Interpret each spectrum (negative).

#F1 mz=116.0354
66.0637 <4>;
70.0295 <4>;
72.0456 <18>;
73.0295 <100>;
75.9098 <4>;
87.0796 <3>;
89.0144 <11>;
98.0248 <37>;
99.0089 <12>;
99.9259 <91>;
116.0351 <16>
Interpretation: Ion formula C4H6NO3-; adduct and structure open. Confidence 1.00. tR 3.9 min. CE 57.
Peak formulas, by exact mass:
  70.0295 = C3H4NO-
  72.0456 = C3H6NO-
  73.0295 = C3H5O2-
  98.0248 = C4H4NO2-
  99.0089 = C4H3O3-
  116.0351 = precursor

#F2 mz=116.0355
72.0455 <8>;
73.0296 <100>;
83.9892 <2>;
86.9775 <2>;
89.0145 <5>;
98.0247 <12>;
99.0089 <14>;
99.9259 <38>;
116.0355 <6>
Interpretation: Ion formula C4H6NO3-; adduct and structure open. Confidence 1.00. tR 3.9 min. CE 57.
Peak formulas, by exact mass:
  72.0455 = C3H6NO-
  73.0296 = C3H5O2-
  98.0247 = C4H4NO2-
  99.0089 = C4H3O3-
  116.0355 = precursor

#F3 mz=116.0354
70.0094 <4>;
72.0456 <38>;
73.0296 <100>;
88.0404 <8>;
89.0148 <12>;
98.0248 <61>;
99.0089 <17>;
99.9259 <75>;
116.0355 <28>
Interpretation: Ion formula C4H6NO3-; adduct and structure open. Confidence 1.00. tR 5.4 min. CE 57.
Peak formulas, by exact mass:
  72.0456 = C3H6NO-
  73.0296 = C3H5O2-
  88.0404 = C3H6NO2-
  98.0248 = C4H4NO2-
  99.0089 = C4H3O3-
  116.0355 = precursor

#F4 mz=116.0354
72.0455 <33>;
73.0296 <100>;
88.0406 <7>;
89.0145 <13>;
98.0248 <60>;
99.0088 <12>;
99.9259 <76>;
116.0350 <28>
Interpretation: Ion formula C4H6NO3-; adduct and structure open. Confidence 1.00. tR 5.3 min. CE 57.
Peak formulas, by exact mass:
  72.0455 = C3H6NO-
  73.0296 = C3H5O2-
  88.0406 = C3H6NO2-
  98.0248 = C4H4NO2-
  99.0088 = C4H3O3-
  116.0350 = precursor

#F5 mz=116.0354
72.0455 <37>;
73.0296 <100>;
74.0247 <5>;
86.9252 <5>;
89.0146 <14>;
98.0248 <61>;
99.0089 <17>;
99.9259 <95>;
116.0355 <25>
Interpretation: Ion formula C4H6NO3-; adduct and structure open. Confidence 1.00. tR 5.0 min. CE 57.
Peak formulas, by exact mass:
  72.0455 = C3H6NO-
  73.0296 = C3H5O2-
  74.0247 = C2H4NO2-
  98.0248 = C4H4NO2-
  99.0089 = C4H3O3-
  116.0355 = precursor

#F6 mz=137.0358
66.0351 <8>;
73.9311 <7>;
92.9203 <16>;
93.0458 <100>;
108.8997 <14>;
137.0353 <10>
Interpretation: Ion C6H5N2O2-, likely [M-H]- of C6H6N2O2; structure open. Confidence 0.99. tR 3.4 min. CE 57.
Peak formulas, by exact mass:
  66.0351 = C4H4N-
  93.0458 = C5H5N2-
  137.0353 = precursor
Chance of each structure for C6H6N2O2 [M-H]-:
  2-aminonicotinic acid, Nc1ncccc1C(=O)O (0.30)
  something else (0.70)

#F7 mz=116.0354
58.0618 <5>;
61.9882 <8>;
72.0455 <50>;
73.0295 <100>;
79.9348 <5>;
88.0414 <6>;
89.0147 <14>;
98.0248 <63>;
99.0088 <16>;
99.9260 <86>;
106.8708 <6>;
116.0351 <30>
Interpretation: Ion formula C4H6NO3-; adduct and structure open. Confidence 1.00. tR 5.1 min. CE 57.
Peak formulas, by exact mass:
  72.0455 = C3H6NO-
  73.0295 = C3H5O2-
  88.0414 = C3H6NO2-
  98.0248 = C4H4NO2-
  99.0088 = C4H3O3-
  116.0351 = precursor

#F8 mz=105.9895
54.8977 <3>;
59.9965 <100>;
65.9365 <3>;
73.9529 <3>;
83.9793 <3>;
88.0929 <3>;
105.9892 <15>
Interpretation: Unassigned. tR 4.4 min. CE 57.

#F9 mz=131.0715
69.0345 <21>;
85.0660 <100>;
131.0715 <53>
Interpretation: Ion formula C6H11O3-; adduct and structure open. Class: Fatty Acyls. Confidence 1.00. tR 2.0 min. CE 57.
Peak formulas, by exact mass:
  69.0345 = C4H5O-
  85.0660 = C5H9O-
  131.0715 = precursor

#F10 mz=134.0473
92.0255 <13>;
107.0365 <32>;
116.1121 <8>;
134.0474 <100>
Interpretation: Ion formula C5H4N5-; adduct and structure open. Confidence 1.00. tR 4.6 min. CE 57.
Peak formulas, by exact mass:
  92.0255 = C4H2N3-
  107.0365 = C4H3N4-
  134.0474 = precursor

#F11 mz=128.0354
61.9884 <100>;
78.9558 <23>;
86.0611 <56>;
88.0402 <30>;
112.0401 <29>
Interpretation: Ion formula C5H6NO3-; adduct and structure open. Confidence 0.97. tR 5.3 min. CE 57.

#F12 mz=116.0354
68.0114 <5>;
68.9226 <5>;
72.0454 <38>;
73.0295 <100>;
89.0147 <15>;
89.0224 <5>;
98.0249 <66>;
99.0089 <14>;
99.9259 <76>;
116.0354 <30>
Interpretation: Ion formula C4H6NO3-; adduct and structure open. Confidence 1.00. tR 5.5 min. CE 57.
Peak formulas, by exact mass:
  72.0454 = C3H6NO-
  73.0295 = C3H5O2-
  98.0249 = C4H4NO2-
  99.0089 = C4H3O3-
  116.0354 = precursor

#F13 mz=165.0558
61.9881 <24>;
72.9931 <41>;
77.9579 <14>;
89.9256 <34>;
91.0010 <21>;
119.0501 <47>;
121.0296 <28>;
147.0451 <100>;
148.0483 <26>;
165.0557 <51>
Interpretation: Ion formula C9H9O3-; adduct and structure open. Confidence 1.00. tR 2.2 min. CE 57.
Peak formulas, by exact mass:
  72.9931 = C2HO3-
  119.0501 = C8H7O-
  121.0296 = C7H5O2-
  147.0451 = C9H7O2-
  165.0557 = precursor

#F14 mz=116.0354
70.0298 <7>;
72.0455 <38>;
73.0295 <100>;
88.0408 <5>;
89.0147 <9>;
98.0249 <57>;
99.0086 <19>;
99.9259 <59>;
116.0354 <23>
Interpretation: Ion formula C4H6NO3-; adduct and structure open. Confidence 1.00. tR 5.6 min. CE 57.
Peak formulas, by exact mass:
  70.0298 = C3H4NO-
  72.0455 = C3H6NO-
  73.0295 = C3H5O2-
  88.0408 = C3H6NO2-
  98.0249 = C4H4NO2-
  99.0086 = C4H3O3-
  116.0354 = precursor

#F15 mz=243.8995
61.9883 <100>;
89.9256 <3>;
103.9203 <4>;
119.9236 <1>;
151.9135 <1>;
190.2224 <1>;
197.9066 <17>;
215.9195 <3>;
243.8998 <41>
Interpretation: Not annotated. tR 4.5 min. CE 57.

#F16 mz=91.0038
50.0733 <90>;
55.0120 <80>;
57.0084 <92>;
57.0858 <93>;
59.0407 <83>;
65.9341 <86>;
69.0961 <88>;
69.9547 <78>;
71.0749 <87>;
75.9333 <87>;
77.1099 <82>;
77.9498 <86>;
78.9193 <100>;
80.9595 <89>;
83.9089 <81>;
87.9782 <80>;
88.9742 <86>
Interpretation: No confident match or formula. tR 1.9 min. CE 57.

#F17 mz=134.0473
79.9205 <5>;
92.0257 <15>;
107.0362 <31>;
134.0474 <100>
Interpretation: Ion formula C5H4N5-; adduct and structure open. Confidence 1.00. tR 4.5 min. CE 57.
Peak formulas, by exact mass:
  92.0257 = C4H2N3-
  107.0362 = C4H3N4-
  134.0474 = precursor

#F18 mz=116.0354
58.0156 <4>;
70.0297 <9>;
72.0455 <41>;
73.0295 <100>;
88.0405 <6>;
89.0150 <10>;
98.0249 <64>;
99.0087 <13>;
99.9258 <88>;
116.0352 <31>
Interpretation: Ion formula C4H6NO3-; adduct and structure open. Confidence 1.00. tR 5.3 min. CE 57.
Peak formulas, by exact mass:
  70.0297 = C3H4NO-
  72.0455 = C3H6NO-
  73.0295 = C3H5O2-
  88.0405 = C3H6NO2-
  98.0249 = C4H4NO2-
  99.0087 = C4H3O3-
  116.0352 = precursor

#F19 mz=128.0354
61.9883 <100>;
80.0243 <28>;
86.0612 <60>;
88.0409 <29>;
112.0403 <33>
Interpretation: Ion formula C5H6NO3-; adduct and structure open. Confidence 0.97. tR 5.5 min. CE 57.

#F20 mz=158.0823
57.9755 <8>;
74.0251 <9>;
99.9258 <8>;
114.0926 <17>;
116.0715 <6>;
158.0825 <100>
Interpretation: Ion C7H12NO3-, likely [M-H]- of C7H13NO3; structure open. Confidence 0.98. tR 5.4 min. CE 57.
Peak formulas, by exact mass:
  74.0251 = C2H4NO2-
  114.0926 = C6H12NO-
  116.0715 = C5H10NO2-
  158.0825 = precursor
Chance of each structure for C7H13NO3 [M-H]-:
  2-methylbutyrylglycine, CCC(C)C(=O)NCC(=O)O (0.43)
  C2:0 N-Acyl 5-aminovaleric acid, CC(=O)NCCCCC(=O)O (0.03)
  something else (0.54)

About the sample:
Study organism: Eggerthella lenta
Acquired on: Thermo Q Exactive HF hybrid Orbitrap
Run details: time: 44; arg group: HR; chromatography: HILIC; ACQUITY UPLC BEH Amide (150 x 2.1mm,1.7um); strain: 2243; sample: HR_2243_TP3i_2; material: Bacterial culture supernatant
Study: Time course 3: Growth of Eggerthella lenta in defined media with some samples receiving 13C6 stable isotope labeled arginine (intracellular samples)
